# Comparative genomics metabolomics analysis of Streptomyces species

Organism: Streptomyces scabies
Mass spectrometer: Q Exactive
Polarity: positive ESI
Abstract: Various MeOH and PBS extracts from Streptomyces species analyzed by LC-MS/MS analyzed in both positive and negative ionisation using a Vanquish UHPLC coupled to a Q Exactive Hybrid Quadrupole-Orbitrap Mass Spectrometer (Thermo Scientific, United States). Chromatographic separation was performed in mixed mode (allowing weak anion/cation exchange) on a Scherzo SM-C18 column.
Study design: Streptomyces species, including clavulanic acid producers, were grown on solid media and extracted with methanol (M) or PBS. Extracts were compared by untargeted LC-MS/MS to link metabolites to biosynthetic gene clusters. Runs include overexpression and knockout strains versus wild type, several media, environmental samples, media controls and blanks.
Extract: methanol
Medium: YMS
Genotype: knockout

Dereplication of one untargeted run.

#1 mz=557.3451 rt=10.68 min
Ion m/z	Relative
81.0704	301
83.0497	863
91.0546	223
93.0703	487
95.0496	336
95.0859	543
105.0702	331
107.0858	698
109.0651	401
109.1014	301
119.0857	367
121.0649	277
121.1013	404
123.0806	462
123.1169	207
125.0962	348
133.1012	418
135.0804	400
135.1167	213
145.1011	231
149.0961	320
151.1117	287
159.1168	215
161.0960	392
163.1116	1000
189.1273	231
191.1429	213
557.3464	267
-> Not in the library, but it fragments like carbenoxolone (CC1(C(=O)O)CCC2(C)CCC3(C)C(=CC(=O)C4C5(C)CCC(OC(=O)CCC(=O)O)C(C)(C)C5CCC43C)C2C1) offset by -14.0157 = -CH2. 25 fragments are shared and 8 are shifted. So [M+H]+ of C33H48O7. The link is tentative.
Annotated peaks: 557.3464 precursor | 189.1273 C13H17O+ | 163.1116 C11H15O+ | 161.0960 C11H13O+ | 159.1168 C12H15+ | 149.0961 C10H13O+ | 145.1011 C11H13+ | 135.1167 C10H15+ | 135.0804 C9H11O+ | 133.1012 C10H13+ | 125.0962 C8H13O+ | 123.1169 C9H15+ | 123.0806 C8H11O+ | 121.1013 C9H13+ | 121.0649 C8H9O+ | 119.0857 C9H11+ | 109.1014 C8H13+ | 109.0651 C7H9O+ | 107.0858 C8H11+ | 105.0702 C8H9+ | 95.0859 C7H11+ | 95.0496 C6H7O+ | 93.0703 C7H9+ | 91.0546 C7H7+ | 83.0497 C5H7O+ | 81.0704 C6H9+

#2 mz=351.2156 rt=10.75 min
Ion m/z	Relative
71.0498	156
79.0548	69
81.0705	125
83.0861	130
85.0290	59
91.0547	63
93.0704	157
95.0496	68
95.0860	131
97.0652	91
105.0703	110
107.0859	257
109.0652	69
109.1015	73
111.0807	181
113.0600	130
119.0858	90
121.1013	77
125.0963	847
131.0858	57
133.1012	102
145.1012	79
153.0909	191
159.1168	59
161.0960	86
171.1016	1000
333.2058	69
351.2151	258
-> Composition C20H31O5+; not identified further. Estimated probability 0.96.
Annotated peaks: 351.2151 precursor | 333.2058 C20H29O4+ loss of H2O | 171.1016 C9H15O3+ | 161.0960 C11H13O+ | 159.1168 C12H15+ | 153.0909 C9H13O2+ | 145.1012 C11H13+ | 133.1012 C10H13+ | 131.0858 C10H11+ | 125.0963 C8H13O+ | 121.1013 C9H13+ | 119.0858 C9H11+ | 113.0600 C6H9O2+ | 111.0807 C7H11O+ | 109.1015 C8H13+ | 109.0652 C7H9O+ | 107.0859 C8H11+ | 105.0703 C8H9+ | 97.0652 C6H9O+ | 95.0860 C7H11+ | 95.0496 C6H7O+ | 93.0704 C7H9+ | 91.0547 C7H7+ | 85.0290 C4H5O2+ | 83.0861 C6H11+ | 81.0705 C6H9+ | 79.0548 C6H7+ | 71.0498 C4H7O+

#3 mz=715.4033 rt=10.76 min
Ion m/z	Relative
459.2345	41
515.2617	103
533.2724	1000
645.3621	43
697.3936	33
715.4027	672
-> Likely formula C38H60O11 ([M+Na]+, ion C38H60NaO11+). Estimated probability 0.97.
Annotated peaks: 715.4027 precursor | 645.3621 C34H54NaO10+ loss of C4H6O | 533.2724 C27H42NaO9+ | 515.2617 C27H40NaO8+

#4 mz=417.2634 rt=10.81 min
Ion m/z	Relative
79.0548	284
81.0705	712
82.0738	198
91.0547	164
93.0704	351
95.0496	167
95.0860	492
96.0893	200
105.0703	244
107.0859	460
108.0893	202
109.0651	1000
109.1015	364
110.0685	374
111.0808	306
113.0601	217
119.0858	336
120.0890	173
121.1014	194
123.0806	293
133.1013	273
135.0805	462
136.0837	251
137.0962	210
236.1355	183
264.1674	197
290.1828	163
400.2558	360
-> Composition C25H37O5+; not identified further. Estimated probability 0.99.
Annotated peaks: 137.0962 C9H13O+ | 135.0805 C9H11O+ | 133.1013 C10H13+ | 123.0806 C8H11O+ | 121.1014 C9H13+ | 119.0858 C9H11+ | 113.0601 C6H9O2+ | 111.0808 C7H11O+ | 109.1015 C8H13+ | 109.0651 C7H9O+ | 107.0859 C8H11+ | 105.0703 C8H9+ | 95.0860 C7H11+ | 95.0496 C6H7O+ | 93.0704 C7H9+ | 91.0547 C7H7+ | 81.0705 C6H9+ | 79.0548 C6H7+

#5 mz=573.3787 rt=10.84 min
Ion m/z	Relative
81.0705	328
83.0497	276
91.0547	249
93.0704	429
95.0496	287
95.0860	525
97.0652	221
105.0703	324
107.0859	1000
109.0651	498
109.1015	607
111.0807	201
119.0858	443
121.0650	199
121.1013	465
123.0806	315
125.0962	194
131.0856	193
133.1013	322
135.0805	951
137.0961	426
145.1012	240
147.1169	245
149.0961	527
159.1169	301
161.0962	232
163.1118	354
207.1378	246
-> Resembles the [M+H-H2O]+ spectrum of alisol A 24-acetate (CC(=O)OC(C(O)CC(C)C1=C2CC(O)C3C4(C)CCC(=O)C(C)(C)C4CCC3(C)C2(C)CC1)C(C)(C)O, m/z 515.3731); the precursor differs by +C2H2O2. 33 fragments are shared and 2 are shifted. Ion formula C34H53O7+. The formula is firmer than the structure.
Annotated peaks: 207.1378 C13H19O2+ | 163.1118 C11H15O+ | 159.1169 C12H15+ | 149.0961 C10H13O+ | 147.1169 C11H15+ | 145.1012 C11H13+ | 137.0961 C9H13O+ | 135.0805 C9H11O+ | 133.1013 C10H13+ | 131.0856 C10H11+ | 125.0962 C8H13O+ | 123.0806 C8H11O+ | 121.1013 C9H13+ | 119.0858 C9H11+ | 111.0807 C7H11O+ | 109.1015 C8H13+ | 109.0651 C7H9O+ | 107.0859 C8H11+ | 105.0703 C8H9+ | 97.0652 C6H9O+ | 95.0860 C7H11+ | 93.0704 C7H9+ | 91.0547 C7H7+ | 83.0497 C5H7O+ | 81.0705 C6H9+

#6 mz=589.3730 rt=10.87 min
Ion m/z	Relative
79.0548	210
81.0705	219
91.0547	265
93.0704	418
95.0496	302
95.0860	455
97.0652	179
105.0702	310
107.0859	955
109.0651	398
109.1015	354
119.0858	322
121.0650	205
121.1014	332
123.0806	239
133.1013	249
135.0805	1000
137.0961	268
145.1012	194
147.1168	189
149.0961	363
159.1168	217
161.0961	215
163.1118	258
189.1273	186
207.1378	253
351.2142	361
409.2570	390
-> Composition C34H53O8+; not identified further. This ion alone may not settle the call. Estimated probability 0.91.
Annotated peaks: 207.1378 C13H19O2+ | 189.1273 C13H17O+ | 163.1118 C11H15O+ | 161.0961 C11H13O+ | 159.1168 C12H15+ | 149.0961 C10H13O+ | 147.1168 C11H15+ | 145.1012 C11H13+ | 137.0961 C9H13O+ | 135.0805 C9H11O+ | 133.1013 C10H13+ | 123.0806 C8H11O+ | 121.1014 C9H13+ | 121.0650 C8H9O+ | 119.0858 C9H11+ | 109.1015 C8H13+ | 109.0651 C7H9O+ | 107.0859 C8H11+ | 105.0702 C8H9+ | 97.0652 C6H9O+ | 95.0860 C7H11+ | 95.0496 C6H7O+ | 93.0704 C7H9+ | 91.0547 C7H7+ | 81.0705 C6H9+ | 79.0548 C6H7+

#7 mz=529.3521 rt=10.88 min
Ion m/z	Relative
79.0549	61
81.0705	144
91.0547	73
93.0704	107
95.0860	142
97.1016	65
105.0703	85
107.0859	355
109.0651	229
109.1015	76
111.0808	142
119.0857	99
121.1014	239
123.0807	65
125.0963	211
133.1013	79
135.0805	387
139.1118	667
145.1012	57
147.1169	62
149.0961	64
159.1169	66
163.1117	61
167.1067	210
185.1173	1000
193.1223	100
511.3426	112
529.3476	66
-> Composition C32H49O6+; not identified further. Estimated probability 0.97.
Annotated peaks: 529.3476 precursor | 511.3426 C32H47O5+ loss of H2O | 193.1223 C12H17O2+ | 185.1173 C10H17O3+ | 167.1067 C10H15O2+ | 163.1117 C11H15O+ | 159.1169 C12H15+ | 149.0961 C10H13O+ | 147.1169 C11H15+ | 145.1012 C11H13+ | 139.1118 C9H15O+ | 135.0805 C9H11O+ | 133.1013 C10H13+ | 125.0963 C8H13O+ | 123.0807 C8H11O+ | 121.1014 C9H13+ | 119.0857 C9H11+ | 111.0808 C7H11O+ | 109.1015 C8H13+ | 109.0651 C7H9O+ | 107.0859 C8H11+ | 105.0703 C8H9+ | 97.1016 C7H13+ | 95.0860 C7H11+ | 93.0704 C7H9+ | 91.0547 C7H7+ | 81.0705 C6H9+ | 79.0549 C6H7+

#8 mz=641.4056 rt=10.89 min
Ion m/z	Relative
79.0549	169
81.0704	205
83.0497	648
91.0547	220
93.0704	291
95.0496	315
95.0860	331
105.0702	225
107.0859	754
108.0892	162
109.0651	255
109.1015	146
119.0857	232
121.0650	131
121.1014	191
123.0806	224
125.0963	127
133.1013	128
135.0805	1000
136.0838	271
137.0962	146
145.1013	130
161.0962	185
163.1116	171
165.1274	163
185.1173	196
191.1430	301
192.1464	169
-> Formula only (level 4): C38H56O8, [M+H]+.
Annotated peaks: 191.1430 C13H19O+ | 185.1173 C10H17O3+ | 165.1274 C11H17O+ | 163.1116 C11H15O+ | 161.0962 C11H13O+ | 145.1013 C11H13+ | 137.0962 C9H13O+ | 135.0805 C9H11O+ | 133.1013 C10H13+ | 125.0963 C8H13O+ | 123.0806 C8H11O+ | 121.1014 C9H13+ | 121.0650 C8H9O+ | 119.0857 C9H11+ | 109.1015 C8H13+ | 109.0651 C7H9O+ | 107.0859 C8H11+ | 105.0702 C8H9+ | 95.0860 C7H11+ | 95.0496 C6H7O+ | 93.0704 C7H9+ | 91.0547 C7H7+ | 83.0497 C5H7O+ | 81.0704 C6H9+ | 79.0549 C6H7+

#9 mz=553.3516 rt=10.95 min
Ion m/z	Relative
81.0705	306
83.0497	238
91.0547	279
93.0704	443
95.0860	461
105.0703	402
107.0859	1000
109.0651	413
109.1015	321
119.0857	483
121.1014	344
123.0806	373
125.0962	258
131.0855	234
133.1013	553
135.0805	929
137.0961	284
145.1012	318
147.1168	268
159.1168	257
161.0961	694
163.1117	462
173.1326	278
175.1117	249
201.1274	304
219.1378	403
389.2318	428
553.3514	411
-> Composition C34H49O6+; not identified further. Estimated probability 0.93.
Annotated peaks: 553.3514 precursor | 219.1378 C14H19O2+ | 201.1274 C14H17O+ | 175.1117 C12H15O+ | 173.1326 C13H17+ | 163.1117 C11H15O+ | 161.0961 C11H13O+ | 159.1168 C12H15+ | 147.1168 C11H15+ | 145.1012 C11H13+ | 137.0961 C9H13O+ | 135.0805 C9H11O+ | 133.1013 C10H13+ | 131.0855 C10H11+ | 125.0962 C8H13O+ | 123.0806 C8H11O+ | 121.1014 C9H13+ | 119.0857 C9H11+ | 109.1015 C8H13+ | 109.0651 C7H9O+ | 107.0859 C8H11+ | 105.0703 C8H9+ | 95.0860 C7H11+ | 93.0704 C7H9+ | 91.0547 C7H7+ | 83.0497 C5H7O+ | 81.0705 C6H9+

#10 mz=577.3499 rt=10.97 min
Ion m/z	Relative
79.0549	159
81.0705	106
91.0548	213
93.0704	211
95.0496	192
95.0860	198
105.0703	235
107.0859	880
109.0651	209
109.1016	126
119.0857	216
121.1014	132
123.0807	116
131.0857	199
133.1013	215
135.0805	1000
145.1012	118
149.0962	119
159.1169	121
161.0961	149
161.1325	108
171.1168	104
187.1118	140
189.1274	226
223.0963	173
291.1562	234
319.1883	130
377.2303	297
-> Composition C34H50NaO6+; not identified further. This ion alone may not settle the call. Estimated probability 0.95.
Annotated peaks: 377.2303 C20H34NaO5+ | 319.1883 C17H28NaO4+ | 291.1562 C15H24NaO4+ | 223.0963 C12H15O4+ | 189.1274 C13H17O+ | 187.1118 C13H15O+ | 171.1168 C13H15+ | 161.1325 C12H17+ | 161.0961 C11H13O+ | 159.1169 C12H15+ | 149.0962 C10H13O+ | 145.1012 C11H13+ | 135.0805 C9H11O+ | 133.1013 C10H13+ | 131.0857 C10H11+ | 123.0807 C8H11O+ | 121.1014 C9H13+ | 119.0857 C9H11+ | 109.1016 C8H13+ | 109.0651 C7H9O+ | 107.0859 C8H11+ | 105.0703 C8H9+ | 95.0860 C7H11+ | 95.0496 C6H7O+ | 93.0704 C7H9+ | 91.0548 C7H7+ | 81.0705 C6H9+ | 79.0549 C6H7+

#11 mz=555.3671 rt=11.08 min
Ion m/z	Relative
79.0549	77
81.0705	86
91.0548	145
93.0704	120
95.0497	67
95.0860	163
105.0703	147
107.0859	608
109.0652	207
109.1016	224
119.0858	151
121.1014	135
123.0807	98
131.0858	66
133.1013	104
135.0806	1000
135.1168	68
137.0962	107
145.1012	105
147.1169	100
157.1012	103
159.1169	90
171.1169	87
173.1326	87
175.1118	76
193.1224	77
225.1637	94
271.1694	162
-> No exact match. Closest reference: Alisol F 24-acetate, CC(=O)OC(C1CC(C)C2=C3CC(O)C4C5(C)CCC(=O)C(C)(C)C5CCC4(C)C3(C)CC2O1)C(C)(C)O ([M+H-H2O]+ 513.3575), shifted by +42.0106 (+C2H2O). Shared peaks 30, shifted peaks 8. Ion formula C34H51O6+. The link is tentative.
Annotated peaks: 193.1224 C12H17O2+ | 175.1118 C12H15O+ | 173.1326 C13H17+ | 171.1169 C13H15+ | 159.1169 C12H15+ | 157.1012 C12H13+ | 147.1169 C11H15+ | 145.1012 C11H13+ | 137.0962 C9H13O+ | 135.1168 C10H15+ | 135.0806 C9H11O+ | 133.1013 C10H13+ | 131.0858 C10H11+ | 123.0807 C8H11O+ | 121.1014 C9H13+ | 119.0858 C9H11+ | 109.1016 C8H13+ | 109.0652 C7H9O+ | 107.0859 C8H11+ | 105.0703 C8H9+ | 95.0860 C7H11+ | 93.0704 C7H9+ | 91.0548 C7H7+ | 81.0705 C6H9+ | 79.0549 C6H7+

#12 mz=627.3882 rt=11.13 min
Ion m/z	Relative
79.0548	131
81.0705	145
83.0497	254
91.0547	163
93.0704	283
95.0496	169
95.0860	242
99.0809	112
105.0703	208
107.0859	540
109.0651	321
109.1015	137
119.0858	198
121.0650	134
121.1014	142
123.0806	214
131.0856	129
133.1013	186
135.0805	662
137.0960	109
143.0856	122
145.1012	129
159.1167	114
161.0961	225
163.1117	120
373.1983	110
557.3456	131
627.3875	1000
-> Tentative composition C37H55O8+. This ion alone may not settle the call. Estimated probability 0.57.
Annotated peaks: 627.3875 precursor | 163.1117 C11H15O+ | 161.0961 C11H13O+ | 159.1167 C12H15+ | 145.1012 C11H13+ | 143.0856 C11H11+ | 137.0960 C9H13O+ | 135.0805 C9H11O+ | 133.1013 C10H13+ | 131.0856 C10H11+ | 123.0806 C8H11O+ | 121.1014 C9H13+ | 121.0650 C8H9O+ | 119.0858 C9H11+ | 109.1015 C8H13+ | 109.0651 C7H9O+ | 107.0859 C8H11+ | 105.0703 C8H9+ | 99.0809 C6H11O+ | 95.0860 C7H11+ | 95.0496 C6H7O+ | 93.0704 C7H9+ | 91.0547 C7H7+ | 83.0497 C5H7O+ | 81.0705 C6H9+ | 79.0548 C6H7+

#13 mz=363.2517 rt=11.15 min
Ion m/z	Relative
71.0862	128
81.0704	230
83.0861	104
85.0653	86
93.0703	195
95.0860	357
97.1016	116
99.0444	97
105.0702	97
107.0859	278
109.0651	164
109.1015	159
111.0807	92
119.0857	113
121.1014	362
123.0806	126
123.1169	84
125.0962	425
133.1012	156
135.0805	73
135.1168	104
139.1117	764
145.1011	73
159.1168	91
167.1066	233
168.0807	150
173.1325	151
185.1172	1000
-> Tentative composition C22H35O4+. Estimated probability 0.65.
Annotated peaks: 185.1172 C10H17O3+ | 173.1325 C13H17+ | 167.1066 C10H15O2+ | 159.1168 C12H15+ | 145.1011 C11H13+ | 139.1117 C9H15O+ | 135.1168 C10H15+ | 135.0805 C9H11O+ | 133.1012 C10H13+ | 125.0962 C8H13O+ | 123.1169 C9H15+ | 123.0806 C8H11O+ | 121.1014 C9H13+ | 119.0857 C9H11+ | 111.0807 C7H11O+ | 109.1015 C8H13+ | 109.0651 C7H9O+ | 107.0859 C8H11+ | 105.0702 C8H9+ | 99.0444 C5H7O2+ | 97.1016 C7H13+ | 95.0860 C7H11+ | 93.0703 C7H9+ | 85.0653 C5H9O+ | 83.0861 C6H11+ | 81.0704 C6H9+ | 71.0862 C5H11+

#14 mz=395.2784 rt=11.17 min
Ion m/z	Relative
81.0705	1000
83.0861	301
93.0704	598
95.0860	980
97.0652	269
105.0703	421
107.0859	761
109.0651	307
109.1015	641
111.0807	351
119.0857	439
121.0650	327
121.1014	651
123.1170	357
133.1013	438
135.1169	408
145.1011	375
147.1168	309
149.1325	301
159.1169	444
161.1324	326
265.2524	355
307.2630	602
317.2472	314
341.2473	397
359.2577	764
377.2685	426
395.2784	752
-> Tentative composition C23H39O5+. Estimated probability 0.64.
Annotated peaks: 395.2784 precursor | 377.2685 C23H37O4+ loss of H2O | 359.2577 C23H35O3+ loss of 2 H2O | 341.2473 C23H33O2+ loss of 3 H2O | 317.2472 C21H33O2+ loss of C2H6O3 | 307.2630 C20H35O2+ loss of C3H4O3 | 265.2524 C18H33O+ | 161.1324 C12H17+ | 159.1169 C12H15+ | 149.1325 C11H17+ | 147.1168 C11H15+ | 145.1011 C11H13+ | 135.1169 C10H15+ | 133.1013 C10H13+ | 123.1170 C9H15+ | 121.1014 C9H13+ | 121.0650 C8H9O+ | 119.0857 C9H11+ | 111.0807 C7H11O+ | 109.1015 C8H13+ | 109.0651 C7H9O+ | 107.0859 C8H11+ | 105.0703 C8H9+ | 97.0652 C6H9O+ | 95.0860 C7H11+ | 93.0704 C7H9+ | 83.0861 C6H11+ | 81.0705 C6H9+

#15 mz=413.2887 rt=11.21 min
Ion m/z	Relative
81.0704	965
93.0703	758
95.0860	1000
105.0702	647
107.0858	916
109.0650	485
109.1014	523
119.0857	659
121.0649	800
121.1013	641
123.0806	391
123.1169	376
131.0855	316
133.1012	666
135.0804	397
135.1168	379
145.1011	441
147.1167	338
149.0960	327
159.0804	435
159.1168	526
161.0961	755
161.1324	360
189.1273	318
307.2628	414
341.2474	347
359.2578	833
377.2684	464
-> Likely formula C23H40O6 ([M+H]+, ion C23H41O6+). Estimated probability 0.81.
Annotated peaks: 377.2684 C23H37O4+ loss of 2 H2O | 359.2578 C23H35O3+ loss of 3 H2O | 341.2474 C23H33O2+ loss of H8O4 | 307.2628 C20H35O2+ | 189.1273 C13H17O+ | 161.1324 C12H17+ | 161.0961 C11H13O+ | 159.1168 C12H15+ | 159.0804 C11H11O+ | 149.0960 C10H13O+ | 147.1167 C11H15+ | 145.1011 C11H13+ | 135.1168 C10H15+ | 135.0804 C9H11O+ | 133.1012 C10H13+ | 131.0855 C10H11+ | 123.1169 C9H15+ | 123.0806 C8H11O+ | 121.1013 C9H13+ | 121.0649 C8H9O+ | 119.0857 C9H11+ | 109.1014 C8H13+ | 109.0650 C7H9O+ | 107.0858 C8H11+ | 105.0702 C8H9+ | 95.0860 C7H11+ | 93.0703 C7H9+ | 81.0704 C6H9+

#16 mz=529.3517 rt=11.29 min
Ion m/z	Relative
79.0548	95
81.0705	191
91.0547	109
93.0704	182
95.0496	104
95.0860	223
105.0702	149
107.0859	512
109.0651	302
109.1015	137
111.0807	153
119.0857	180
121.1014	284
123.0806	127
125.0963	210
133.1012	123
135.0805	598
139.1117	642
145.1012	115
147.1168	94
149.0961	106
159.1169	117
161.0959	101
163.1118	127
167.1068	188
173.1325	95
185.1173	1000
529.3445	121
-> Composition C32H49O6+; not identified further. Estimated probability 0.97.
Annotated peaks: 185.1173 C10H17O3+ | 173.1325 C13H17+ | 167.1068 C10H15O2+ | 163.1118 C11H15O+ | 161.0959 C11H13O+ | 159.1169 C12H15+ | 149.0961 C10H13O+ | 147.1168 C11H15+ | 145.1012 C11H13+ | 139.1117 C9H15O+ | 135.0805 C9H11O+ | 133.1012 C10H13+ | 125.0963 C8H13O+ | 123.0806 C8H11O+ | 121.1014 C9H13+ | 119.0857 C9H11+ | 111.0807 C7H11O+ | 109.1015 C8H13+ | 109.0651 C7H9O+ | 107.0859 C8H11+ | 105.0702 C8H9+ | 95.0860 C7H11+ | 95.0496 C6H7O+ | 93.0704 C7H9+ | 91.0547 C7H7+ | 81.0705 C6H9+ | 79.0548 C6H7+

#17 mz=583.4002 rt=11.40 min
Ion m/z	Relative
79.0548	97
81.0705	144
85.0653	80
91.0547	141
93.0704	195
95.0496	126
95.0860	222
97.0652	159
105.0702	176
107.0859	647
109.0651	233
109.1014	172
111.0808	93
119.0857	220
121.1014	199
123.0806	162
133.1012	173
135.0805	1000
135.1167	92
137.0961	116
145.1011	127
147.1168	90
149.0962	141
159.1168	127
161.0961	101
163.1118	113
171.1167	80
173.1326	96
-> C36H55O6+ fits the precursor and fragments; [M+H]+ of C36H54O6. Structure not assigned.
Annotated peaks: 173.1326 C13H17+ | 171.1167 C13H15+ | 163.1118 C11H15O+ | 161.0961 C11H13O+ | 159.1168 C12H15+ | 149.0962 C10H13O+ | 147.1168 C11H15+ | 145.1011 C11H13+ | 137.0961 C9H13O+ | 135.1167 C10H15+ | 135.0805 C9H11O+ | 133.1012 C10H13+ | 123.0806 C8H11O+ | 121.1014 C9H13+ | 119.0857 C9H11+ | 111.0808 C7H11O+ | 109.1014 C8H13+ | 109.0651 C7H9O+ | 107.0859 C8H11+ | 105.0702 C8H9+ | 97.0652 C6H9O+ | 95.0860 C7H11+ | 95.0496 C6H7O+ | 93.0704 C7H9+ | 91.0547 C7H7+ | 85.0653 C5H9O+ | 81.0705 C6H9+ | 79.0548 C6H7+

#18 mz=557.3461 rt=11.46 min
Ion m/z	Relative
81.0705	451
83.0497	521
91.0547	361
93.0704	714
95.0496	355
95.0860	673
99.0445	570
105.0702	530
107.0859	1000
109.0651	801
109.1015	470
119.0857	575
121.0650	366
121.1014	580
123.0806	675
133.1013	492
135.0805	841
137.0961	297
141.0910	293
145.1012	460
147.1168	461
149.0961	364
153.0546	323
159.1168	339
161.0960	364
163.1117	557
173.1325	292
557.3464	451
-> Composition C33H49O7+; not identified further. Estimated probability 0.93.
Annotated peaks: 557.3464 precursor | 173.1325 C13H17+ | 163.1117 C11H15O+ | 161.0960 C11H13O+ | 159.1168 C12H15+ | 153.0546 C8H9O3+ | 149.0961 C10H13O+ | 147.1168 C11H15+ | 145.1012 C11H13+ | 141.0910 C8H13O2+ | 137.0961 C9H13O+ | 135.0805 C9H11O+ | 133.1013 C10H13+ | 123.0806 C8H11O+ | 121.1014 C9H13+ | 121.0650 C8H9O+ | 119.0857 C9H11+ | 109.1015 C8H13+ | 109.0651 C7H9O+ | 107.0859 C8H11+ | 105.0702 C8H9+ | 99.0445 C5H7O2+ | 95.0860 C7H11+ | 95.0496 C6H7O+ | 93.0704 C7H9+ | 91.0547 C7H7+ | 83.0497 C5H7O+ | 81.0705 C6H9+

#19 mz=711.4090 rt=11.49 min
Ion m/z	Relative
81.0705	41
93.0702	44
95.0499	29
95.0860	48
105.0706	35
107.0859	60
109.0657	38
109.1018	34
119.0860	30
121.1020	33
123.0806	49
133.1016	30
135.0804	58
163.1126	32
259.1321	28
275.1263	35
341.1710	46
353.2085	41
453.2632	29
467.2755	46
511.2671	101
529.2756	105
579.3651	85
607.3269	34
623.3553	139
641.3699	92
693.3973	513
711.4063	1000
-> C43H53F2N4O3+ fits the precursor and fragments; [M+H]+ of C43H52F2N4O3. Structure not assigned.
Annotated peaks: 711.4063 precursor | 693.3973 C43H51F2N4O2+ loss of H2O | 641.3699 C41H49F2NO3+• | 529.2756 C37H37O3+ | 511.2671 C32H33F2N4+ | 353.2085 C24H27F2+ | 135.0804 C9H11O+ | 123.0806 C8H11O+ | 109.1018 C8H13+ | 107.0859 C8H11+ | 95.0860 C7H11+ | 93.0702 C7H9+ | 81.0705 C6H9+

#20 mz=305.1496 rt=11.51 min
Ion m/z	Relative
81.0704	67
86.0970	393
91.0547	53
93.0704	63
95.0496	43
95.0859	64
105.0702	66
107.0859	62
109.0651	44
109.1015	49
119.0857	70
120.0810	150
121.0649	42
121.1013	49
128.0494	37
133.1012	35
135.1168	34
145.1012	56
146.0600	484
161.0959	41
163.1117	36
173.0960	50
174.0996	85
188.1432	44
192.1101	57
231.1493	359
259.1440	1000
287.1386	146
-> Likely formula C16H20N2O4 ([M+H]+, ion C16H21N2O4+). Estimated probability 0.95.
Annotated peaks: 287.1386 C16H19N2O3+ loss of H2O | 259.1440 C15H19N2O2+ loss of CH2O2 | 231.1493 C14H19N2O+ loss of C2H2O3 | 188.1432 C13H18N+ | 173.0960 C12H13O+ | 161.0959 C11H13O+ | 146.0600 C9H8NO+ | 145.1012 C11H13+ | 121.1013 C9H13+ | 121.0649 C8H9O+ | 120.0810 C8H10N+ | 119.0857 C9H11+ | 109.1015 C8H13+ | 109.0651 C7H9O+ | 107.0859 C8H11+ | 105.0702 C8H9+ | 95.0859 C7H11+ | 95.0496 C6H7O+ | 93.0704 C7H9+ | 91.0547 C7H7+ | 86.0970 C5H12N+ | 81.0704 C6H9+

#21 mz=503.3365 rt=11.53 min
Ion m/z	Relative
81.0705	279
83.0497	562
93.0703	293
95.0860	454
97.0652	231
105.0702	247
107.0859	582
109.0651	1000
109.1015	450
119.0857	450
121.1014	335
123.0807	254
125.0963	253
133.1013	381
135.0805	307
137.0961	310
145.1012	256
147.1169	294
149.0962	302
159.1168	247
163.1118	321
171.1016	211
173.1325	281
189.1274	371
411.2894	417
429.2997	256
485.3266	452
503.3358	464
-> Composition C30H47O6+; not identified further. Estimated probability 0.99.
Annotated peaks: 503.3358 precursor | 485.3266 C30H45O5+ loss of H2O | 429.2997 C27H41O4+ loss of C3H6O2 | 411.2894 C27H39O3+ loss of C3H8O3 | 189.1274 C13H17O+ | 173.1325 C13H17+ | 171.1016 C9H15O3+ | 163.1118 C11H15O+ | 159.1168 C12H15+ | 149.0962 C10H13O+ | 147.1169 C11H15+ | 145.1012 C11H13+ | 137.0961 C9H13O+ | 135.0805 C9H11O+ | 133.1013 C10H13+ | 125.0963 C8H13O+ | 123.0807 C8H11O+ | 121.1014 C9H13+ | 119.0857 C9H11+ | 109.1015 C8H13+ | 109.0651 C7H9O+ | 107.0859 C8H11+ | 105.0702 C8H9+ | 97.0652 C6H9O+ | 95.0860 C7H11+ | 93.0703 C7H9+ | 83.0497 C5H7O+ | 81.0705 C6H9+

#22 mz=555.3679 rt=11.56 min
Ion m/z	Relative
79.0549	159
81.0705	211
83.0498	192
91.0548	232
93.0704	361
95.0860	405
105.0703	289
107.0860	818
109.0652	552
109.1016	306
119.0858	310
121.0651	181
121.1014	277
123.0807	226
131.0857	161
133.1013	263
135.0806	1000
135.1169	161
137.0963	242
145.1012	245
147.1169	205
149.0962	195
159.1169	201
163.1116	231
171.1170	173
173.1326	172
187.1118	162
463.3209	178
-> Level 3: related to the [M+H-2H2O]+ ion of Cucurbitacin IIb, CC(C)(O)CCC(=O)C(C)(O)C1C(O)CC2(C)C3CC=C4C(CC(O)C(O)C4(C)C)C3(C)C(=O)CC12C, with +C4H6O (+70.0419 Da). 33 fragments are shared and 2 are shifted. Ion formula C34H51O6+. The formula is firmer than the structure.
Annotated peaks: 173.1326 C13H17+ | 171.1170 C13H15+ | 163.1116 C11H15O+ | 159.1169 C12H15+ | 149.0962 C10H13O+ | 147.1169 C11H15+ | 145.1012 C11H13+ | 137.0963 C9H13O+ | 135.0806 C9H11O+ | 133.1013 C10H13+ | 131.0857 C10H11+ | 123.0807 C8H11O+ | 121.1014 C9H13+ | 121.0651 C8H9O+ | 119.0858 C9H11+ | 109.1016 C8H13+ | 109.0652 C7H9O+ | 107.0860 C8H11+ | 105.0703 C8H9+ | 95.0860 C7H11+ | 93.0704 C7H9+ | 91.0548 C7H7+ | 83.0498 C5H7O+ | 81.0705 C6H9+ | 79.0549 C6H7+
